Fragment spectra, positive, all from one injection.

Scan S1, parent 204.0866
m/z 126.055/999 (C6H8NO2+);84.045/963 (C4H6NO+);138.055/490 (C7H8NO2+);144.066/172 (C6H10NO3+);61.029/103 (C2H5O2+);98.061/68 (C5H8NO+);96.045/63 (C5H6NO+);168.066/55 (C8H10NO3+);204.087/51 (C8H14NO5+ precursor);109.029/29
Annotation: The ion is C8H14NO5+. Class: Organooxygen compounds. Confidence 1.00. tR 443 s.

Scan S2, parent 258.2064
m/z 62.061/999 (C2H8NO+);71.050/245 (C4H7O+);240.196/180 (C14H26NO2+);95.086/119 (C7H11+);241.179/110;258.206/70 (C14H28NO3+ precursor);151.149/47 (C11H19+);161.132/46 (C12H17+);109.101/40;81.070/38
Annotation: C14H28NO3+; most likely C14H27NO3 as [M+H]+. No structure assigned. Class: Organonitrogen compounds. Confidence 0.97. tR 451 s.
Ranked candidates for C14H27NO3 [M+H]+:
CCC(=O)CCCCCCCCC(=O)NCCO (in silico), p=15%
CC(=O)CCCCCCCCCC(=O)NCCO (in silico), p=4%
something else, p=81%

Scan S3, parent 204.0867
m/z 126.055/999 (C6H8NO2+);84.045/830 (C4H6NO+);138.055/583 (C7H8NO2+);144.065/200 (C6H10NO3+);61.029/85 (C2H5O2+);168.066/72 (C8H10NO3+);98.060/63 (C5H8NO+);96.045/60 (C5H6NO+);204.087/51 (C8H14NO5+ precursor);109.029/32
Annotation: The ion is C8H14NO5+. Class: Organooxygen compounds. Confidence 1.00. tR 460 s.

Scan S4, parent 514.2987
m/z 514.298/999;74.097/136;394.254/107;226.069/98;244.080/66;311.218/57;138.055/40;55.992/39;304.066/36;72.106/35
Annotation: Unassigned. tR 446 s.

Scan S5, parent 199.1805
m/z 74.097/999 (C4H12N+);100.076/301 (C5H10NO+);199.180/260 (C11H23N2O+ precursor);83.086/72 (C6H11+);72.045/60 (C3H6NO+);194.943/49;157.101/36;143.086/31;55.055/30;69.070/30
Annotation: The ion is C11H23N2O+. Class: Organic carbonic acids and derivatives. Confidence 1.00. tR 454 s.

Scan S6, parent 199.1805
m/z 74.097/999 (C4H12N+);100.076/313 (C5H10NO+);199.181/226 (C11H23N2O+ precursor);72.045/69 (C3H6NO+);83.086/67 (C6H11+);69.070/43 (C5H9+);194.944/35;157.101/32;117.102/23;107.086/20
Annotation: C11H23N2O+; most likely C11H22N2O as [M+H]+. No structure assigned. Class: Organic carbonic acids and derivatives. Confidence 0.96. tR 448 s.
Ranked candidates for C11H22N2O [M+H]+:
3-cyclohexyl-1,1-diethylurea, CCN(CC)C(=O)NC1CCCCC1, p=20%
something else, p=80%

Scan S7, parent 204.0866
m/z 126.055/999 (C6H8NO2+);84.045/944 (C4H6NO+);138.055/491 (C7H8NO2+);144.066/172 (C6H10NO3+);61.029/102 (C2H5O2+);98.060/67 (C5H8NO+);96.045/67 (C5H6NO+);168.065/62 (C8H10NO3+);204.087/53 (C8H14NO5+ precursor);97.029/27
Annotation: The ion is C8H14NO5+. Class: Organooxygen compounds. Confidence 1.00. tR 449 s.

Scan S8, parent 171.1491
m/z 89.071/999 (C3H9N2O+);72.045/865 (C3H6NO+);171.149/827 (C9H19N2O+ precursor);83.086/262 (C6H11+);55.055/98 (C4H7+);148.977/23;156.093/21
Annotation: C9H19N2O+; most likely C9H18N2O as [M+H]+. No structure assigned. Confidence 0.90. tR 455 s.
Ranked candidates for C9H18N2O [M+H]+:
3-Cyclohexyl-1,1-dimethylurea, CN(C)C(=O)NC1CCCCC1, p=28%
something else, p=72%

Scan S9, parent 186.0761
m/z 138.055/999 (C7H8NO2+);144.066/389 (C6H10NO3+);126.055/262 (C6H8NO2+);186.076/141 (C8H12NO4+ precursor);96.045/135 (C5H6NO+);98.060/124 (C5H8NO+);168.066/112 (C8H10NO3+);84.045/58 (C4H6NO+);97.029/57 (C5H5O2+);109.029/50 (C6H5O2+)
Annotation: The ion is C8H12NO4+. Class: Organooxygen compounds. Confidence 1.00. tR 454 s.
Ranked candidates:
N-acetylglucosamine, CC(=O)NC1C(O)OC(CO)C(O)C1O as [M+H-2H2O]+, p=30%
N-Acetyl-D-Mannosamine, CC(=O)NC(C=O)C(O)C(O)C(O)CO as [M+H-2H2O]+, p=13%
CC(=O)NC1C2OCC(O2)C(O)C1O as [M+H-H2O]+, p=9%
2-Acetamidoglucal, CC(=O)NC1=COC(CO)C(O)C1O as [M+H-H2O]+, p=8%
CC(=O)NC1=CC(O)C(CO)OC1O as [M+H-H2O]+, p=6%
something else, p=34%

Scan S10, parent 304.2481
m/z 106.087/999 (C4H12NO2+);88.076/644 (C4H10NO+);286.238/154 (C16H32NO3+);70.066/112 (C4H8N+);243.195/54 (C14H27O3+);304.248/52 (C16H34NO4+ precursor);83.086/32 (C6H11+);221.988/30;225.185/29;97.102/26 (C7H13+)
Annotation: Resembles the [M+H]+ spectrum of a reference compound (O=C(CCCCCCCCCO)N(CCO)CCO, m/z 276.2169); the precursor differs by +C2H4. Ion C16H34NO4+, neutral C16H33NO4. Suggests C2H4 more (chain two carbons longer, or two methyls). The link is tentative. tR 445 s.

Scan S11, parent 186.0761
m/z 138.055/999 (C7H8NO2+);144.066/426 (C6H10NO3+);126.055/260 (C6H8NO2+);186.076/134 (C8H12NO4+ precursor);168.065/131 (C8H10NO3+);96.045/123 (C5H6NO+);98.061/119 (C5H8NO+);109.029/52 (C6H5O2+);84.045/49 (C4H6NO+);97.029/46 (C5H5O2+)
Annotation: The ion is C8H12NO4+. Class: Organooxygen compounds. Confidence 1.00. tR 459 s.
Ranked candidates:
N-acetylglucosamine, CC(=O)NC1C(O)OC(CO)C(O)C1O as [M+H-2H2O]+, p=30%
N-Acetyl-D-Mannosamine, CC(=O)NC(C=O)C(O)C(O)C(O)CO as [M+H-2H2O]+, p=13%
CC(=O)NC1C2OCC(O2)C(O)C1O as [M+H-H2O]+, p=9%
2-Acetamidoglucal, CC(=O)NC1=COC(CO)C(O)C1O as [M+H-H2O]+, p=8%
CC(=O)NC1=CC(O)C(CO)OC1O as [M+H-H2O]+, p=6%
something else, p=34%

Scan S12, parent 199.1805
m/z 74.097/999 (C4H12N+);100.076/294 (C5H10NO+);199.180/222 (C11H23N2O+ precursor);83.086/65 (C6H11+);72.045/51 (C3H6NO+);157.101/39;69.071/33;194.944/30;55.055/29;117.102/21
Annotation: C11H23N2O+; most likely C11H22N2O as [M+H]+. No structure assigned. Class: Organic carbonic acids and derivatives. Confidence 0.96. tR 460 s.
Ranked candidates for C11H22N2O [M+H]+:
3-cyclohexyl-1,1-diethylurea, CCN(CC)C(=O)NC1CCCCC1, p=20%
something else, p=80%

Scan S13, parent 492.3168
m/z 126.055/999 (C6H8NO2+);204.087/494 (C8H14NO5+);138.055/474 (C7H8NO2+);84.045/320 (C4H6NO+);74.097/183 (C4H12N+);168.066/126 (C8H10NO3+);186.075/96;144.065/94 (C6H10NO3+);251.264/38;466.380/37
Annotation: The ion is C24H46NO9+. This ion alone may not settle the call. Confidence 0.91. tR 461 s.

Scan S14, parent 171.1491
m/z 89.071/999 (C3H9N2O+);72.045/870 (C3H6NO+);171.149/830 (C9H19N2O+ precursor);83.086/248 (C6H11+);55.055/106 (C4H7+);148.977/40;69.070/29;111.081/29;156.093/26
Annotation: C9H19N2O+; most likely C9H18N2O as [M+H]+. No structure assigned. Confidence 0.90. tR 450 s.
Ranked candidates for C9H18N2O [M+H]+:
3-Cyclohexyl-1,1-dimethylurea, CN(C)C(=O)NC1CCCCC1, p=28%
something else, p=72%

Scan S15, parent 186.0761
m/z 138.055/999 (C7H8NO2+);144.066/408 (C6H10NO3+);126.055/263 (C6H8NO2+);186.076/161 (C8H12NO4+ precursor);168.065/129 (C8H10NO3+);96.045/123 (C5H6NO+);98.060/111 (C5H8NO+);109.029/59 (C6H5O2+);97.029/55 (C5H5O2+);84.045/54 (C4H6NO+)
Annotation: The ion is C8H12NO4+. Class: Organooxygen compounds. Confidence 1.00. tR 442 s.

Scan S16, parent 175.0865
m/z 158.084/999 (C10H10N2+•);157.076/218 (C10H9N2+);117.057/125 (C8H7N+•);130.065/102 (C9H8N+);175.087/88 (C10H11N2O+ precursor);143.073/26;119.086/22;133.101/22
Annotation: C10H11N2O+; most likely C10H10N2O as [M+H]+. No structure assigned. Confidence 0.94. tR 443 s.
Ranked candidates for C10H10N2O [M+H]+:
(NE)-N-[2-(1H-indol-3-yl)ethylidene]hydroxylamine, ON=CCc1c[nH]c2ccccc12, p=45%
something else, p=55%

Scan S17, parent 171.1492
m/z 89.071/999 (C3H9N2O+);72.045/998 (C3H6NO+);171.149/919 (C9H19N2O+ precursor);83.086/268 (C6H11+);55.055/101 (C4H7+);148.977/57;69.071/32;143.085/23
Annotation: C9H19N2O+; most likely C9H18N2O as [M+H]+. No structure assigned. Confidence 0.90. tR 461 s.
Ranked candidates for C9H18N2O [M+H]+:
3-Cyclohexyl-1,1-dimethylurea, CN(C)C(=O)NC1CCCCC1, p=28%
something else, p=72%

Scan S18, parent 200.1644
m/z 95.086/999 (C7H11+);81.070/896 (C6H9+);67.055/436 (C5H7+);85.065/350 (C5H9O+);194.943/319;147.117/306 (C11H15+);69.070/239 (C5H9+);165.127/222 (C11H17O+);74.097/193 (C4H12N+);71.050/190 (C4H7O+)
Annotation: The ion is C11H22NO2+. Confidence 0.99. tR 446 s.

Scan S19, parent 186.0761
m/z 138.055/999 (C7H8NO2+);144.066/427 (C6H10NO3+);126.055/272 (C6H8NO2+);186.076/153 (C8H12NO4+ precursor);96.045/127 (C5H6NO+);168.065/123 (C8H10NO3+);98.061/112 (C5H8NO+);84.045/47 (C4H6NO+);109.029/47 (C6H5O2+);97.029/46 (C5H5O2+)
Annotation: The ion is C8H12NO4+. Class: Organooxygen compounds. Confidence 1.00. tR 448 s.

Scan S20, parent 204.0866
m/z 126.055/999 (C6H8NO2+);84.045/839 (C4H6NO+);138.055/762 (C7H8NO2+);144.066/243 (C6H10NO3+);61.029/85 (C2H5O2+);96.045/84 (C5H6NO+);168.066/84 (C8H10NO3+);98.060/77 (C5H8NO+);204.087/56 (C8H14NO5+ precursor);186.076/37
Annotation: The ion is C8H14NO5+. Class: Organooxygen compounds. Confidence 1.00. tR 455 s.

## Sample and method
Species: Tolypothrix tenuis SAG 94.79
MS platform: Q Exactive HF
Preparation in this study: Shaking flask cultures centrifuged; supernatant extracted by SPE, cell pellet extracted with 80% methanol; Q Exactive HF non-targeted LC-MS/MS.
Sample: extract: solid phase extraction; setting: shaking flask culture; material: culture supernatant
Project: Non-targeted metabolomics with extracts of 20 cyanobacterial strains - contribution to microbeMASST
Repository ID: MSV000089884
